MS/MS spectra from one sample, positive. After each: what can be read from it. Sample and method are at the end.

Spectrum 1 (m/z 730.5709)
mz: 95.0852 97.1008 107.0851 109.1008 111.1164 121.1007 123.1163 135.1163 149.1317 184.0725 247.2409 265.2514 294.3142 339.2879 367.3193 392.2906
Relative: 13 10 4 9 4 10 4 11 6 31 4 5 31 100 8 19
annotation: [C7H11+] [C7H13+] [C8H11+] [C8H13+] [C8H15+] [C9H13+] [C9H15+] [C10H15+] [C11H17+] [C5H15NO4P+] [C18H31+] [C18H33O+] [C20H40N+] [C21H39O3+] [C23H43O3+] [C20H43NO4P+]
What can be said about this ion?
The ion is C41H81NO7P+. Observed at 3232 s.

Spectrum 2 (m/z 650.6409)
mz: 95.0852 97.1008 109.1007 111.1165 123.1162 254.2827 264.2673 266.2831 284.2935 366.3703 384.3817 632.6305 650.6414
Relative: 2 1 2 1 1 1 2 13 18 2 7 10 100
annotation: [C7H11+] [C7H13+] [C8H13+] [C8H15+] [C9H15+] [C17H36N+] [C18H34N+] [C18H36N+] [C18H38NO+] [C24H48NO+] [C24H50NO2+] [C42H82NO2+ loss of H2O] [precursor]
Identity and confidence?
The ion is C42H84NO3+. Observed at 3639 s.

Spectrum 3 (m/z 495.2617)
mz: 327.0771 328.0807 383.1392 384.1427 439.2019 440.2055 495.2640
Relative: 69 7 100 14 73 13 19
annotation: [C18H16O4P+] - [C22H24O4P+] - [C26H32O4P+ loss of C4H8] - [precursor]
What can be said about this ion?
The ion is C30H40O4P+. Likely class: Organic phosphoric acids and derivatives. Observed at 2894 s.

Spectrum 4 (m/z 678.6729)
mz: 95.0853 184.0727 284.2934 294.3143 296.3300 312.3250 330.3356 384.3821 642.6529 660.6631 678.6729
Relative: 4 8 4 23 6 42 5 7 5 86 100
annotation: [C7H11+] - [C18H38NO+] [C20H40N+] [C20H42N+] [C20H42NO+] [C20H44NO2+] [C24H50NO2+] [C44H84NO+ loss of 2 H2O] [C44H86NO2+ loss of H2O] [precursor]
Annotation?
Ion C44H88NO3+, likely [M+H]+ of C44H87NO3; structure open. Likely class: Sphingolipids. Observed at 3665 s.

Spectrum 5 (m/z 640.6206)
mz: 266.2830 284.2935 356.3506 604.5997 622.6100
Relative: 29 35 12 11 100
annotation: [C18H36N+] [C18H38NO+] [C22H46NO2+] [C40H78NO2+ loss of 2 H2O] [C40H80NO3+ loss of H2O]
Best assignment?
Cer 40:0;O3, C40H81NO4, [M+H]+ (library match). Sum composition; the individual chains are not resolved. Observed at 3327 s.

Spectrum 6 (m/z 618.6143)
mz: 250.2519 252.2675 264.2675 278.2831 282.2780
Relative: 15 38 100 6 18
annotation: [C17H32N+] [C17H34N+] [C18H34N+] [C19H36N+] [C18H36NO+]
Annotation?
ceramide; Cer 18:1;O2/23:0; C41H81NO3; [M+H-H2O]+. Double-bond positions are not determined. Observed at 3585 s.

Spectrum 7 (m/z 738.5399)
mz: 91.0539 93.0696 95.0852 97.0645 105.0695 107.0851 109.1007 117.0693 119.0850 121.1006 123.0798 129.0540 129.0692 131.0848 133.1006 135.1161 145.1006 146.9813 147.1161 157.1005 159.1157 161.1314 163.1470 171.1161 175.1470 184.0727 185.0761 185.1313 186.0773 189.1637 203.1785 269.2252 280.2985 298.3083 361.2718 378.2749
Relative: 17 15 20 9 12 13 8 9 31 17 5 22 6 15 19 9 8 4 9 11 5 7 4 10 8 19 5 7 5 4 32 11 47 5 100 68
annotation: [C7H7+] [C7H9+] [C7H11+] [C6H9O+] [C8H9+] [C8H11+] [C8H13+] [C9H9+] [C9H11+] [C9H13+] [C8H11O+] [C6H9O3+] [C10H9+] [C10H11+] [C10H13+] [C10H15+] [C11H13+] - [C11H15+] [C12H13+] [C12H15+] [C12H17+] [C12H19+] [C13H15+] [C13H19+] [C5H15NO4P+] - [C14H17+] - [C14H21+] [C15H23+] [C20H29+] [C19H38N+] [C19H40NO+] [C23H37O3+] [C19H41NO4P+]
What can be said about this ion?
The ion is C42H77NO7P+. Observed at 2810 s.

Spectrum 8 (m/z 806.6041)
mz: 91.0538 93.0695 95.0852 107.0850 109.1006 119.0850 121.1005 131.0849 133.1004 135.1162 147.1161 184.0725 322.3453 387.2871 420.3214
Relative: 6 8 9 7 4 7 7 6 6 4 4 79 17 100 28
annotation: [C7H7+] [C7H9+] [C7H11+] [C8H11+] [C8H13+] [C9H11+] [C9H13+] [C10H11+] [C10H13+] [C10H15+] [C11H15+] [C5H15NO4P+] [C22H44N+] [C25H39O3+] [C22H47NO4P+]
Which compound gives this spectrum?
The ion is C47H85NO7P+. Likely class: Glycerophospholipids. Observed at 3233 s.

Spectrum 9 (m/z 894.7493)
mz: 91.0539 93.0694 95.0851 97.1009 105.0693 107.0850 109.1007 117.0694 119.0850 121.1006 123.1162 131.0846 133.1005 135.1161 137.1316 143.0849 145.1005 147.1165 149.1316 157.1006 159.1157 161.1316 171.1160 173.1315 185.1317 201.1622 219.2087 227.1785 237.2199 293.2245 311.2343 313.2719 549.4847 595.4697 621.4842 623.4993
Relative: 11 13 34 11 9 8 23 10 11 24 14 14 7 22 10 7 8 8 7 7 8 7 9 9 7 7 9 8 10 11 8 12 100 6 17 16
annotation: [C7H7+] [C7H9+] [C7H11+] [C7H13+] [C8H9+] [C8H11+] [C8H13+] [C9H9+] [C9H11+] [C9H13+] [C9H15+] [C10H11+] [C10H13+] [C10H15+] [C10H17+] [C11H11+] [C11H13+] [C11H15+] [C11H17+] [C12H13+] [C12H15+] [C12H17+] [C13H15+] [C13H17+] [C14H17+] [C15H21+] - [C17H23+] [C16H29O+] [C22H29+] [C22H31O+] [C19H37O3+] [C35H65O4+] [C39H63O4+] [C41H65O4+] [C41H67O4+]
Which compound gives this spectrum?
[M+NH4]+ of TG 54:7, C57H96O6 (rule-based lipid annotation). Sum composition; the individual chains are not resolved. Observed at 3934 s.

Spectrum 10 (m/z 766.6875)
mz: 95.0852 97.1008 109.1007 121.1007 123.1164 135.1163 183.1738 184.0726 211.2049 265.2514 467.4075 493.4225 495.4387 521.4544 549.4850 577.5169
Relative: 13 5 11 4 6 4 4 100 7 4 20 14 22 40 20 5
annotation: [C7H11+] [C7H13+] [C8H13+] [C9H13+] [C9H15+] [C10H15+] [C12H23O+] - [C14H27O+] [C18H33O+] [C29H55O4+] [C31H57O4+] [C31H59O4+] [C33H61O4+] [C35H65O4+] [C37H69O4+]
Identity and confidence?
triacylglycerol; TG 44:1; C47H88O6; [M+NH4]+. Observed at 3862 s.

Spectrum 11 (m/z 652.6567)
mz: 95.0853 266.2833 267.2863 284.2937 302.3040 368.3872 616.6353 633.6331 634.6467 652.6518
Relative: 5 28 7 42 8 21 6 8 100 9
annotation: [C7H11+] [C18H36N+] - [C18H38NO+] [C18H40NO2+] [C24H50NO+] [C42H82NO+ loss of 2 H2O] - [C42H84NO2+ loss of H2O] [precursor]
Which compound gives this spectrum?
Ion C42H86NO3+, likely [M+H]+ of C42H85NO3; structure open. Observed at 3545 s.

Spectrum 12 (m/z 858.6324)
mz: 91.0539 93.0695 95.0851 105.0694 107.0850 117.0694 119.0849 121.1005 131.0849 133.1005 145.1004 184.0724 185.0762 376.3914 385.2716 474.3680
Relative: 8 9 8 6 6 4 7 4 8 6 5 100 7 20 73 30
annotation: [C7H7+] [C7H9+] [C7H11+] [C8H9+] [C8H11+] [C9H9+] [C9H11+] [C9H13+] [C10H11+] [C10H13+] [C11H13+] [C5H15NO4P+] - [C26H50N+] [C25H37O3+] [C26H53NO4P+]
What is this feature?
The ion is C51H89NO7P+. Likely class: Glycerophospholipids. Observed at 3349 s.

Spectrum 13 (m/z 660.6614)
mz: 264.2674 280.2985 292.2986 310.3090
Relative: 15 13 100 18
annotation: [C18H34N+] [C19H38N+] [C20H38N+] [C20H40NO+]
Annotation?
The ion is C44H86NO2+. Likely class: Sphingolipids. Observed at 3787 s.

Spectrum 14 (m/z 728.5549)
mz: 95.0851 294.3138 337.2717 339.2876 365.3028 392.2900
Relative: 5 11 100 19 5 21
annotation: [C7H11+] [C20H40N+] [C21H37O3+] [C21H39O3+] [C23H41O3+] [C20H43NO4P+]
Best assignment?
The ion is C41H79NO7P+. Observed at 3008 s.

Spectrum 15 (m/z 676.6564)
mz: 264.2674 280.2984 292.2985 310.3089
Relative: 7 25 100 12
annotation: [C18H34N+] [C19H38N+] [C20H38N+] [C20H40NO+]
Best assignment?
The ion is C44H86NO3+. Observed at 3719 s.

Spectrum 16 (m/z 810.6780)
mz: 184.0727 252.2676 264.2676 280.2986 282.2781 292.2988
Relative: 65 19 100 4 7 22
annotation: - [C17H34N+] [C18H34N+] [C19H38N+] [C18H36NO+] [C20H38N+]
Identity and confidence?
hexosylceramide; HexCer 18:1;O2/24:1; C48H91NO8; [M+H]+. Double-bond positions are not determined. Observed at 3458 s.

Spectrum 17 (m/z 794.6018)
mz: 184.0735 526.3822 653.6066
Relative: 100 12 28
annotation: - [C26H57NO7P+] -
What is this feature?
ether phosphatidylcholine; PC O-38:5; C46H84NO7P; [M+H]+. Only the total of carbons and double bonds is known. Observed at 2865 s.

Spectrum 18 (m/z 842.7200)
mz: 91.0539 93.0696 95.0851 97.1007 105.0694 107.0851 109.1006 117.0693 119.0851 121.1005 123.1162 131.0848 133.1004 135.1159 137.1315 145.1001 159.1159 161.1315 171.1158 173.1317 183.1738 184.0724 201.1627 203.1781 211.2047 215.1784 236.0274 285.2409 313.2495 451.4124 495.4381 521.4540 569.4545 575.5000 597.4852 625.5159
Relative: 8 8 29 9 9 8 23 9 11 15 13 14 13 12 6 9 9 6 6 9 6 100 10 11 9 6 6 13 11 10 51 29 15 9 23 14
annotation: [C7H7+] [C7H9+] [C7H11+] [C7H13+] [C8H9+] [C8H11+] [C8H13+] [C9H9+] [C9H11+] [C9H13+] [C9H15+] [C10H11+] [C10H13+] [C10H15+] [C10H17+] [C11H13+] [C12H15+] [C12H17+] [C13H15+] [C13H17+] [C12H23O+] - [C15H21+] [C15H23+] [C14H27O+] [C16H23+] - [C17H33O3+] - [C29H55O3+] [C31H59O4+] [C33H61O4+] [C37H61O4+] [C37H67O4+] [C39H65O4+] [C41H69O4+]
Best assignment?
[M+NH4]+ of TG 50:5, C53H92O6 (rule-based lipid annotation). Only the total of carbons and double bonds is known. Observed at 3858 s.

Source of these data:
Species: Homo sapiens
Instrument: LTQ Orbitrap Velos
Preparation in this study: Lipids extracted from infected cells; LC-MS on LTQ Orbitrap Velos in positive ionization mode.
Strain: 2B4
Time: 48 h post-infection
Material: cells
Method: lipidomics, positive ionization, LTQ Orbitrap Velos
Treatment: mock infection
Dose: MOI 5
Title: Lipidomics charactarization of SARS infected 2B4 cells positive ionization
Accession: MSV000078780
